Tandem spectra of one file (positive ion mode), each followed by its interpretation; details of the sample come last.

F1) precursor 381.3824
> 96.088	335
> 100.079	327
> 103.123	318 [C5H15N2+]
> 109.097	531
> 111.116	767 [C8H15+]
> 119.059	302
> 121.097	323
> 131.107	273
> 135.083	441
> 135.118	465
> 147.977	371
> 149.128	522
> 155.014	327
> 155.140	388
> 157.981	396
> 167.077	359
> 191.137	1270
> 191.164	375
> 205.192	318
> 209.188	318 [C14H25O+]
> 210.185	972 [C13H24NO+]
> 225.015	294
> 225.116	282
> 226.218	298
> 238.212	290
> 252.247	396
> 266.247	294 [C17H32NO+]
> 269.941	323
> 289.953	396
> 308.299	931
> 341.111	457
> 364.357	5854 [C24H46NO+ loss of NH3]
> 365.358	2233
> 379.150	290
> 379.207	331
> 381.382	10000 [precursor]
Interpretation: C24H49N2O+; most likely C24H48N2O as [M+H]+. No structure assigned. Likely class: Fatty Acyls. Elutes at 6.6 min.

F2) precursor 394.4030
> 312.323	10000 [C20H42NO+ loss of C6H10]
> 313.327	1880
> 394.402	3450 [precursor]
Interpretation: C26H52NO+; most likely C26H51NO as [M+H]+. No structure assigned. Likely class: Fatty Acyls. Elutes at 9.3 min.
Chance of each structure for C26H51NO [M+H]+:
- CCCCCCCCCCCCCCCCCCCC(=O)NC1CCCCC1 (in silico) 0.17
- not listed 0.83

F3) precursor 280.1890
> 137.097	222
> 150.087	286
> 195.088	1010
> 224.127	10000 [C12H18NO3+ loss of C4H8]
> 225.130	1443
> 226.135	251
> 280.189	6597 [precursor]
Interpretation: C16H26NO3+; most likely C16H25NO3 as [M+H]+. No structure assigned. Elutes at 6.0 min.

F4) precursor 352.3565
> 199.962	576
> 270.236	200
> 270.277	10000 [C17H36NO+ loss of C6H10]
> 271.279	2128
> 352.355	2800
Interpretation: C23H46NO+; most likely C23H45NO as [M+H]+. No structure assigned. Elutes at 8.5 min.
Chance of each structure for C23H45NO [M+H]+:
- N-cyclohexylheptadecanamide, CCCCCCCCCCCCCCCCC(=O)NC1CCCCC1 0.25
- CCCCCCCCCCCCCCCC(=O)N(C)C1CCCCC1 (in silico) 0.04
- not listed 0.71

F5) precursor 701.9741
> 220.934	1299 [C3H2KO9+]
> 399.939	1074
> 446.796	1337
> 449.402	1187
> 453.921	1281
> 494.748	1714
> 519.998	1676
> 550.700	1093
> 602.010	2598
> 602.048	1168
> 622.025	508
> 642.030	1752
> 644.013	10000 [C20H23BrNO18+ loss of FK]
> 645.015	2524
> 674.945	734
> 681.947	1582
Interpretation: Best formula C20H23BrFNO18 as [M+K]+; not identified further. Elutes at 13.9 min.

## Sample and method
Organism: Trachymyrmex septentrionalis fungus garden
Instrument: maXis
Extract: dichloromethane-methanol 2:1
Method: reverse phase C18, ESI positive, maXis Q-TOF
Material: fungus garden
Latitude and longitude as deposited: 34.92 N, 79.35 W
Project: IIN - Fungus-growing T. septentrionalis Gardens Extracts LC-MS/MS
